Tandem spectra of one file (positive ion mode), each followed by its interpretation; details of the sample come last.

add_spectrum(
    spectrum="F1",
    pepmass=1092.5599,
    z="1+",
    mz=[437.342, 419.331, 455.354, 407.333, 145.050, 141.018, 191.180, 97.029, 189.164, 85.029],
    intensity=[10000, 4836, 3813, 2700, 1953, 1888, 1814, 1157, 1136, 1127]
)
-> Ion C52H86NO23+, likely [M+NH4]+ of C52H82O23; structure open. Observed at 6.2 min.
Peak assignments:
  85.029 C4H5O2+
  97.029 C5H5O2+
  141.018 C6H5O4+
  145.050 C6H9O4+
  189.164 C14H21+
  191.180 C14H23+
  407.333 C29H43O+
  419.331 C30H43O+
  437.342 C30H45O2+
  455.354 C30H47O3+

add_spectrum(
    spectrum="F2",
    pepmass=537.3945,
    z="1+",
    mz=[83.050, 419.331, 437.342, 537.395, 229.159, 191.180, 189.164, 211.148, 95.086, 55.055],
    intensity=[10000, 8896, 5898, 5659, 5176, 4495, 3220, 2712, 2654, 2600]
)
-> Ion formula C35H53O4+; adduct and structure open. Observed at 6.2 min.
Peak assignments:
  55.055 C4H7+
  83.050 C5H7O+
  95.086 C7H11+
  189.164 C14H21+
  191.180 C14H23+
  211.148 C16H19+
  229.159 C16H21O+
  419.331 C30H43O+ loss of C5H10O3
  437.342 C30H45O2+ loss of C5H8O2
  537.395 C35H53O4+ (precursor)

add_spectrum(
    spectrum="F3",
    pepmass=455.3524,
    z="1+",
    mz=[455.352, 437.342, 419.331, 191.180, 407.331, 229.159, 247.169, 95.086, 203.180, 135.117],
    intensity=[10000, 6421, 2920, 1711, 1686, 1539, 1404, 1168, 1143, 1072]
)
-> Ion formula C30H47O3+; adduct and structure open. Likely class: Prenol lipids. May be an in-source fragment. Observed at 6.2 min.
Peak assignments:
  95.086 C7H11+
  135.117 C10H15+
  191.180 C14H23+
  203.180 C15H23+
  229.159 C16H21O+
  247.169 C16H23O2+
  407.331 C29H43O+ loss of CH4O2
  419.331 C30H43O+ loss of 2 H2O
  437.342 C30H45O2+ loss of H2O
  455.352 C30H47O3+ (precursor)

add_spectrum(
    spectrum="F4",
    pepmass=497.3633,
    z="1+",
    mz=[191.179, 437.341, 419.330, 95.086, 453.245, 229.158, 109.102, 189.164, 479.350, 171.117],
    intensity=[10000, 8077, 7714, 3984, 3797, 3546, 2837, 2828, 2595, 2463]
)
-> Ion formula C32H49O4+; adduct and structure open. Likely class: Prenol lipids. Observed at 6.2 min.
Peak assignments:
  95.086 C7H11+
  109.102 C8H13+
  171.117 C13H15+
  189.164 C14H21+
  191.179 C14H23+

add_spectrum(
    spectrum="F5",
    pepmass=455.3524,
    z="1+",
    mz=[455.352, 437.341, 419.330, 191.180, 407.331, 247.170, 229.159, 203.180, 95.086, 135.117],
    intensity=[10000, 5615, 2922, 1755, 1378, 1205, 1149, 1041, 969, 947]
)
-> Ion formula C30H47O3+; adduct and structure open. Likely class: Prenol lipids. May be an in-source fragment. Observed at 6.3 min.
Peak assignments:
  95.086 C7H11+
  135.117 C10H15+
  191.180 C14H23+
  203.180 C15H23+
  229.159 C16H21O+
  247.170 C16H23O2+
  407.331 C29H43O+ loss of CH4O2
  437.341 C30H45O2+ loss of H2O
  455.352 C30H47O3+ (precursor)

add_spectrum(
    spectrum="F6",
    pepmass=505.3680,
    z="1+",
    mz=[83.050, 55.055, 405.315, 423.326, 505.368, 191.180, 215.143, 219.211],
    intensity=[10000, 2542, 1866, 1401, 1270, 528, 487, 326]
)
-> Ion formula C34H49O3+; adduct and structure open. This ion alone may not settle the call. Observed at 6.3 min.
Peak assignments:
  55.055 C4H7+
  83.050 C5H7O+
  191.180 C14H23+
  215.143 C15H19O+
  405.315 C29H41O+ loss of C5H8O2
  423.326 C29H43O2+ loss of C5H6O
  505.368 C34H49O3+ (precursor)

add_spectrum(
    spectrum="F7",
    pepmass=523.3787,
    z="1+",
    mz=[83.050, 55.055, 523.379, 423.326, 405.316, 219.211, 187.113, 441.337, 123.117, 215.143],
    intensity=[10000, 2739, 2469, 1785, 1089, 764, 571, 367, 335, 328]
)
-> Ion formula C34H51O4+; adduct and structure open. Observed at 6.3 min.
Peak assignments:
  55.055 C4H7+
  83.050 C5H7O+
  187.113 C13H15O+
  219.211 C16H27+
  405.316 C29H41O+ loss of C5H10O3
  423.326 C29H43O2+ loss of C5H8O2
  523.379 C34H51O4+ (precursor)

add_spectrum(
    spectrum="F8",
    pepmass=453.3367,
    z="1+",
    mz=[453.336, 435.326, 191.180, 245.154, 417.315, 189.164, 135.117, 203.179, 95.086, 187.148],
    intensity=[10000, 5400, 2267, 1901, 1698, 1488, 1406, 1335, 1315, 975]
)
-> Ion formula C30H45O3+; adduct and structure open. May be an in-source fragment. Observed at 6.3 min.
Peak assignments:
  95.086 C7H11+
  135.117 C10H15+
  187.148 C14H19+
  189.164 C14H21+
  191.180 C14H23+
  203.179 C15H23+
  245.154 C16H21O2+
  417.315 C30H41O+ loss of 2 H2O
  435.326 C30H43O2+ loss of H2O
  453.336 C30H45O3+ (precursor)

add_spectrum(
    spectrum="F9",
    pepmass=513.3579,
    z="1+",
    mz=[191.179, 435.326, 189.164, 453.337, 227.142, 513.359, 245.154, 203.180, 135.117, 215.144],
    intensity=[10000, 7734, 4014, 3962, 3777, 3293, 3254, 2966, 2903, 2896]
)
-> Ion formula C32H49O5+; adduct and structure open. May be an in-source fragment. Observed at 6.3 min.
Peak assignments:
  135.117 C10H15+
  189.164 C14H21+
  191.179 C14H23+
  203.180 C15H23+
  215.144 C15H19O+
  245.154 C16H21O2+
  435.326 C30H43O2+ loss of C2H6O3
  453.337 C30H45O3+ loss of C2H4O2
  513.359 C32H49O5+ (precursor)

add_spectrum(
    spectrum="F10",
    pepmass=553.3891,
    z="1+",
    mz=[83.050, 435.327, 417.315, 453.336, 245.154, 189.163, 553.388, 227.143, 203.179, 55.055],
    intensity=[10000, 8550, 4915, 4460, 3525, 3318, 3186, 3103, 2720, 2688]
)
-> Ion formula C35H53O5+; adduct and structure open. Likely class: Prenol lipids. Observed at 6.3 min.
Peak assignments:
  55.055 C4H7+
  83.050 C5H7O+
  189.163 C14H21+
  227.143 C16H19O+
  245.154 C16H21O2+
  435.327 C30H43O2+ loss of C5H10O3
  553.388 C35H53O5+ (precursor)

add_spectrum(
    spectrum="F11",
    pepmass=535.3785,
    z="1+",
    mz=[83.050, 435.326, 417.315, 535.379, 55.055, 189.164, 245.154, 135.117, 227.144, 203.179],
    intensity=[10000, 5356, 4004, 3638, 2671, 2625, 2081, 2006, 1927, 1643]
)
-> Tentative composition C35H51O4+. Likely class: Prenol lipids. Observed at 6.3 min.
Peak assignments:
  55.055 C4H7+
  83.050 C5H7O+
  135.117 C10H15+
  189.164 C14H21+
  203.179 C15H23+
  227.144 C16H19O+
  245.154 C16H21O2+
  417.315 C30H41O+ loss of C5H10O3
  435.326 C30H43O2+ loss of C5H8O2
  535.379 C35H51O4+ (precursor)

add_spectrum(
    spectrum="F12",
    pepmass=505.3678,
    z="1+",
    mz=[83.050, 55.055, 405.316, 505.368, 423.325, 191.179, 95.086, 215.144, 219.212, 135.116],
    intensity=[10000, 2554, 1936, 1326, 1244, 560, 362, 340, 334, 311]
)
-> Ion formula C34H49O3+; adduct and structure open. This ion alone may not settle the call. Observed at 6.3 min.
Peak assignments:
  55.055 C4H7+
  83.050 C5H7O+
  191.179 C14H23+
  405.316 C29H41O+ loss of C5H8O2
  505.368 C34H49O3+ (precursor)

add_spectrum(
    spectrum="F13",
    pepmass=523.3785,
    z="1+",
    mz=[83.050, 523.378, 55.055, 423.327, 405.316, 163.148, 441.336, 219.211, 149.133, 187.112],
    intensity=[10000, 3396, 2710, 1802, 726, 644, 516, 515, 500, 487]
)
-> Ion formula C34H51O4+; adduct and structure open. Observed at 6.3 min.
Peak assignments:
  55.055 C4H7+
  83.050 C5H7O+
  149.133 C11H17+
  163.148 C12H19+
  187.112 C13H15O+
  219.211 C16H27+
  405.316 C29H41O+ loss of C5H10O3
  423.327 C29H43O2+ loss of C5H8O2
  441.336 C29H45O3+ loss of C5H6O
  523.378 C34H51O4+ (precursor)

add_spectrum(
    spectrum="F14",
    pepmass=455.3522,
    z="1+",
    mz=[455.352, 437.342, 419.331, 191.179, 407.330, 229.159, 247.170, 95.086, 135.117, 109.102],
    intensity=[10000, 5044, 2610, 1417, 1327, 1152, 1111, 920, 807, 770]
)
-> Ion formula C30H47O3+; adduct and structure open. Likely class: Prenol lipids. May be an in-source fragment. Observed at 6.3 min.
Peak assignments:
  95.086 C7H11+
  109.102 C8H13+
  135.117 C10H15+
  191.179 C14H23+
  229.159 C16H21O+
  247.170 C16H23O2+
  419.331 C30H43O+ loss of 2 H2O
  437.342 C30H45O2+ loss of H2O
  455.352 C30H47O3+ (precursor)

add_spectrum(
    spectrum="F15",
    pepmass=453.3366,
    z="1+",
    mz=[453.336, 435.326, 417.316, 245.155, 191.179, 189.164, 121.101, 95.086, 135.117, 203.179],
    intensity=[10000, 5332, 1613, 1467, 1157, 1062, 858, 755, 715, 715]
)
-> Ion formula C30H45O3+; adduct and structure open. Observed at 6.3 min.
Peak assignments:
  95.086 C7H11+
  121.101 C9H13+
  135.117 C10H15+
  189.164 C14H21+
  191.179 C14H23+
  203.179 C15H23+
  245.155 C16H21O2+
  417.316 C30H41O+ loss of 2 H2O
  435.326 C30H43O2+ loss of H2O
  453.336 C30H45O3+ (precursor)

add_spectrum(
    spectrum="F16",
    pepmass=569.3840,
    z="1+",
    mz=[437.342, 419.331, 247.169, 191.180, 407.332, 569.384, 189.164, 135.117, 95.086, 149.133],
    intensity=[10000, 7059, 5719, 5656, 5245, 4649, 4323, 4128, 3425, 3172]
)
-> Ion formula C35H53O6+; adduct and structure open. Observed at 6.3 min.
Peak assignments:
  95.086 C7H11+
  135.117 C10H15+
  149.133 C11H17+
  189.164 C14H21+
  191.180 C14H23+
  247.169 C16H23O2+
  407.332 C29H43O+ loss of C6H10O5
  419.331 C30H43O+ loss of C5H10O5
  437.342 C30H45O2+ loss of C5H8O4
  569.384 C35H53O6+ (precursor)

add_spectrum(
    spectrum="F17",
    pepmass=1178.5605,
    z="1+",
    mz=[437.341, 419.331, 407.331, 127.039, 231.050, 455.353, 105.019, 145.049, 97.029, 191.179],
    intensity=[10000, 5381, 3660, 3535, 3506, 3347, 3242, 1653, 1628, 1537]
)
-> Ion C55H88NO26+, likely [M+NH4]+ of C55H84O26; structure open. Observed at 6.3 min.
Peak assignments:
  97.029 C5H5O2+
  105.019 C3H5O4+
  127.039 C6H7O3+
  145.049 C6H9O4+
  231.050 C9H11O7+
  407.331 C29H43O+
  419.331 C30H43O+
  437.341 C30H45O2+
  455.353 C30H47O3+

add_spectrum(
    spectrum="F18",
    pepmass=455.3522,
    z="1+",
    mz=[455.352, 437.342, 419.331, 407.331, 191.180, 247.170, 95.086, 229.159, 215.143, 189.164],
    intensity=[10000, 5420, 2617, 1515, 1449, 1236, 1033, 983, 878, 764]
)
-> Ion formula C30H47O3+; adduct and structure open. Likely class: Prenol lipids. Observed at 6.3 min.
Peak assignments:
  95.086 C7H11+
  189.164 C14H21+
  191.180 C14H23+
  215.143 C15H19O+
  229.159 C16H21O+
  247.170 C16H23O2+
  407.331 C29H43O+ loss of CH4O2
  419.331 C30H43O+ loss of 2 H2O
  437.342 C30H45O2+ loss of H2O
  455.352 C30H47O3+ (precursor)

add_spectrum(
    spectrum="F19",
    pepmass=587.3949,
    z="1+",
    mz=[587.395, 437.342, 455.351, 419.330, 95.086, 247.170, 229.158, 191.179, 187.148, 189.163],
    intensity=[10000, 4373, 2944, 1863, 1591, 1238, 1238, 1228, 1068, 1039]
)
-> Ion formula C35H55O7+; adduct and structure open. Observed at 6.3 min.
Peak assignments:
  95.086 C7H11+
  187.148 C14H19+
  189.163 C14H21+
  191.179 C14H23+
  247.170 C16H23O2+
  437.342 C30H45O2+ loss of C5H10O5
  587.395 C35H55O7+ (precursor)

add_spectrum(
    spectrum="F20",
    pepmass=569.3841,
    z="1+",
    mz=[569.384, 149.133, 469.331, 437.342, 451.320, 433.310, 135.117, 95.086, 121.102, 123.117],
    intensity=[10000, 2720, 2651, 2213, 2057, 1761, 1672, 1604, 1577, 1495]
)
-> Ion formula C35H53O6+; adduct and structure open. Observed at 6.3 min.
Peak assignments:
  95.086 C7H11+
  121.102 C9H13+
  123.117 C9H15+
  135.117 C10H15+
  149.133 C11H17+
  437.342 C30H45O2+ loss of C5H8O4
  469.331 C30H45O4+ loss of C5H8O2
  569.384 C35H53O6+ (precursor)

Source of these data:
Species: Eryngium yuccifolium
Instrument: Orbitrap Fusion
Study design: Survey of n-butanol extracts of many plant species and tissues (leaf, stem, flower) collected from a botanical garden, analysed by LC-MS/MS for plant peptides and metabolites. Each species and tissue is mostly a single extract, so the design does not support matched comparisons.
Setting: botanical garden, adult live plants
Material: leaf
Title: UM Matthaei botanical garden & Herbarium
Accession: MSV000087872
